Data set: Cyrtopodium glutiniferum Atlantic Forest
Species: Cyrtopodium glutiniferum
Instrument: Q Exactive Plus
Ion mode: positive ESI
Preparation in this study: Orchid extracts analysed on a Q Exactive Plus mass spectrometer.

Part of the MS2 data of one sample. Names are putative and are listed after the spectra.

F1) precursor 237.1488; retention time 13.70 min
++++ (50-100%) at m/z 237.1490 [C14H21O3+ (precursor)].
+++ (20-50%) at m/z 159.1172 [C12H15+ (loss of C2H6O3)].
++ (5-20%) at m/z 81.0706 [C6H9+], 93.0706 [C7H9+], 95.0500 [C6H7O+], 109.0655 [C7H9O+], 121.0652 [C8H9O+], 135.0809 [C9H11O+], 137.0601 [C8H9O2+], 163.0756 [C10H11O2+ (loss of C4H10O)], 177.1280 [C12H17O+ (loss of C2H4O2)], 181.0864 [C10H13O3+ (loss of C4H8)], 219.1385 [C14H19O2+ (loss of H2O)].
+ (0-5%) at m/z 59.0500, 79.0550 [C6H7+], 83.0498 [C5H7O+], 85.0292 [C4H5O2+], 91.0548 [C7H7+], 95.0863 [C7H11+], 97.0656 [C6H9O+], 99.0448, 105.0704 [C8H9+], 107.0861 [C8H11+], 117.0703 [C9H9+], 119.0861 [C9H11+], 121.1015 [C9H13+], 131.0859 [C10H11+], 133.1019 [C10H13+], 135.1172 [C10H15+], 139.0757 [C8H11O2+ (loss of C6H10O)], 144.0938, 151.0754 [C9H11O2+ (loss of C5H10O)], 160.1206, 161.0962 [C11H13O+ (loss of C3H8O2)], 173.1331, 220.1337.
F2) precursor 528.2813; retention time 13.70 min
++++ (50-100%) at m/z 257.1906 [C18H25O+], 331.1912 [C20H27O4+], 349.2021 [C20H29O5+].
+++ (20-50%) at m/z 239.1802 [C18H23+], 258.1942, 285.1859 [C19H25O2+], 303.1963 [C19H27O3+].
++ (5-20%) at m/z 85.0292 [C4H5O2+], 161.1326 [C12H17+], 229.1590 [C16H21O+], 240.1830, 286.1898, 304.1996, 332.1945, 350.2052.
+ (0-5%) at m/z 72.0816, 81.0705, 84.0814, 95.0863, 107.0497, 107.0861, 109.1018 [C8H13+], 145.1016, 149.1330, 159.1174, 173.1328 [C13H17+], 180.0877, 183.1177, 188.0716 [C11H10NO2+], 197.1330, 199.1491, 211.1486, 213.1641, 215.1800, 229.1964, 275.2016.
F3) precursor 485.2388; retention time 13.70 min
++++ (50-100%) at m/z 85.0292 [C4H5O2+], 127.0396 [C6H7O3+], 219.1749 [C15H23O+].
+++ (20-50%) at m/z 69.0344 [C4H5O+], 81.0342 [C5H5O+], 81.0707 [C6H9+], 87.0083 [C3H3O3+], 95.0863 [C7H11+], 97.0292 [C5H5O2+], 99.0447 [C5H7O2+], 105.0189 [C3H5O4+], 107.0863 [C8H11+], 109.0291 [C6H5O2+], 119.0860 [C9H11+], 125.0969 [C8H13O+], 135.1174 [C10H15+], 143.1071 [C8H15O2+], 145.0502 [C6H9O4+], 145.1014 [C11H13+], 161.1329 [C12H17+], 201.1646 [C15H21+], 237.1859 [C15H25O2+], 485.2392 [C24H37O10+ (precursor)].
++ (5-20%) at m/z 59.0501 [C3H7O+], 93.0705 [C7H9+], 105.0706 [C8H9+], 109.1016 [C8H13+], 121.1018 [C9H13+], 127.1124 [C8H15O+], 133.1018 [C10H13+], 147.1169 [C11H15+], 159.0289 [C6H7O5+], 159.1172 [C12H15+], 231.0500, 449.2175, 467.2258.
F4) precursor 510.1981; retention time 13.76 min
++++ (50-100%) at m/z 85.0291 [C4H5O2+], 121.0653 [C8H9O+], 127.0394 [C6H7O3+], 269.1179 [C17H17O3+].
+++ (20-50%) at m/z 81.0341 [C5H5O+], 87.0084 [C3H3O3+], 97.0291 [C5H5O2+], 105.0187 [C3H5O4+], 107.0498 [C7H7O+], 109.0289 [C6H5O2+], 137.0600 [C8H9O2+], 145.0498 [C6H9O4+], 151.0759 [C9H11O2+], 159.0292 [C6H7O5+], 245.1181 [C15H17O3+], 287.1286 [C17H19O4+], 311.1279, 353.1379.
++ (5-20%) at m/z 69.0344 [C4H5O+], 73.0291 [C3H5O2+], 81.0705 [C6H9+], 93.0704 [C7H9+], 95.0862 [C7H11+], 99.0446 [C5H7O2+], 109.1018 [C8H13+], 129.0190 [C5H5O4+], 161.0598 [C10H9O2+], 173.1174 [C9H17O3+], 175.0759 [C11H11O2+], 231.0514 [C9H11O7+], 246.1211, 270.1204, 295.2271, 312.1315, 335.1277, 457.1480.
F5) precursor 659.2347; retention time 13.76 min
++++ (50-100%) at m/z 181.0500 [C9H9O4+], 235.0971 [C13H15O4+].
+++ (20-50%) at m/z 167.0707 [C9H11O3+], 175.0758 [C11H11O2+], 415.1400 [C22H23O8+].
++ (5-20%) at m/z 107.0498 [C7H7O+], 147.0808 [C10H11O+], 182.0533, 195.0657 [C10H11O4+], 203.0705 [C12H11O3+], 225.0754, 233.0812 [C13H13O4+], 236.0998, 387.1446, 416.1443, 433.1503 [C22H25O9+].
+ (0-5%) at m/z 65.0393, 115.0547, 119.0860 [C9H11+], 129.0703, 137.0601, 142.0261, 145.0652, 153.0547, 160.0522, 207.1020, 217.0862, 383.1123, 434.1526.
F6) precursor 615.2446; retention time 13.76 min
++++ (50-100%) at m/z 191.0708 [C11H11O3+].
++ (5-20%) at m/z 103.0535, 131.0497 [C9H7O+], 137.0602 [C8H9O2+], 148.0521, 163.0758 [C10H11O2+], 167.0707 [C9H11O3+], 181.0500 [C9H9O4+], 192.0742, 209.0814 [C11H13O4+], 221.0815 [C12H13O4+].
+ (0-5%) at m/z 55.0175, 91.0535, 107.0496, 119.0497 [C8H7O+], 133.0653, 147.0443 [C9H7O2+], 149.0587, 161.0599, 164.0786, 173.0602, 176.0468, 177.0549 [C10H9O3+], 189.0912, 205.0872, 217.0868, 222.0851, 235.0986, 247.0965, 418.1624, 419.1692, 443.1823, 473.1828.
F7) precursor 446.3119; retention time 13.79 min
++++ (50-100%) at m/z 72.0816 [C4H10N+].
+++ (20-50%) at m/z 118.0867 [C5H12NO2+], 135.1175 [C10H15+], 392.2808 [C23H38NO4+ (loss of 3 H2O)], 428.3020 [C23H42NO6+ (loss of H2O)].
++ (5-20%) at m/z 81.0704 [C6H9+], 93.0708 [C7H9+], 95.0861 [C7H11+], 105.0704 [C8H9+], 107.0862 [C8H11+], 121.1019 [C9H13+], 125.0964 [C8H13O+], 256.1911 [C14H26NO3+], 275.2009, 346.2749 [C22H36NO2+], 393.2823, 410.2918 [C23H40NO5+ (loss of 2 H2O)], 446.3160 [C23H44NO7+ (precursor)].
+ (0-5%) at m/z 55.0552, 67.0552 [C5H7+], 69.0705, 73.0849, 79.0549 [C6H7+], 83.0863 [C6H11+], 84.0817, 91.0548, 109.1016, 119.0862, 131.0865, 133.1014 [C10H13+], 135.0802, 149.0240, 236.2000, 364.2869, 411.2927, 429.3052.
F8) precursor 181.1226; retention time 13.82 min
++++ (50-100%) at m/z 79.0550 [C6H7+], 93.0706 [C7H9+ (loss of C4H8O2)], 95.0862 [C7H11+ (loss of C4H6O2)], 135.1172 [C10H15+ (loss of CH2O2)], 163.1121 [C11H15O+ (loss of H2O)].
+++ (20-50%) at m/z 67.0551 [C5H7+], 81.0707 [C6H9+], 107.0861 [C8H11+ (loss of C3H6O2)], 121.0651 [C8H9O+ (loss of C3H8O)], 121.1017 [C9H13+ (loss of C2H4O2)], 137.0602 [C8H9O2+ (loss of C3H8)], 145.1016 [C11H13+ (loss of 2 H2O)], 181.1223 [C11H17O2+ (precursor)].
++ (5-20%) at m/z 55.0551 [C4H7+], 69.0707 [C5H9+], 81.0342 [C5H5O+], 83.0499 [C5H7O+ (loss of C6H10O)], 83.0863 [C6H11+ (loss of C5H6O2)], 91.0550 [C7H7+ (loss of C4H10O2)], 95.0499 [C6H7O+ (loss of C5H10O)], 96.0895, 105.0705 [C8H9+ (loss of C3H8O2)], 107.0497 [C7H7O+ (loss of C4H10O)], 111.0810 [C7H11O+ (loss of C4H6O)], 112.9673, 117.0704 [C9H9+ (loss of C2H8O2)], 119.0859 [C9H11+ (loss of C2H6O2)], 122.0602, 125.0602 [C7H9O2+ (loss of C4H8)], 130.9779, 136.0761, 136.1209, 139.0755 [C8H11O2+ (loss of C3H6)], 163.0891, 164.0708, 164.1163.

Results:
F1 (237.1488): Level 3: related to the [M+H-H2O]+ ion of 5-(6-Methyl-6-hydroxyheptyl)furan-2(5H)-one, CC(C)(O)CCCCCC1C=CC(=O)O1, with +C2H2O (+42.0106 Da). 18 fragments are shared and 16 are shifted. Ion formula C14H21O3+. The formula is firmer than the structure.
F2 (528.2813): C26H42NO10+; most likely C26H38O10 as [M+NH4]+. No structure assigned.
F3 (485.2388): Composition C24H37O10+; not identified further.
F4 (510.1981): C24H32NO11+; most likely C24H28O11 as [M+NH4]+. No structure assigned. Likely class: Stilbenes.
Ranked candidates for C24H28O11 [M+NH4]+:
- 0.14 COc1cc(CCc2cccc(O)c2)cc(OC2OC(COC(=O)CC(=O)O)C(O)C(O)C2O)c1 (in silico)
- 0.86 other
F5 (659.2347): C33H39O14+; most likely C33H38O14 as [M+H]+. No structure assigned. Likely class: Furanoid lignans.
F6 (615.2446): C32H39O12+; most likely C32H38O12 as [M+H]+. No structure assigned. Likely class: Furanoid lignans.
Ranked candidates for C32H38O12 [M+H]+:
- 0.18 buddlenol C, COc1cc(C(O)C(CO)Oc2c(OC)cc(C3OCC4C(c5cc(OC)c(O)c(OC)c5)OCC34)cc2OC)ccc1O
- 0.82 other
F7 (446.3119): C23H44NO7+; most likely C23H43NO7 as [M+H]+. No structure assigned.
F8 (181.1226): Composition C11H17O2+; not identified further.
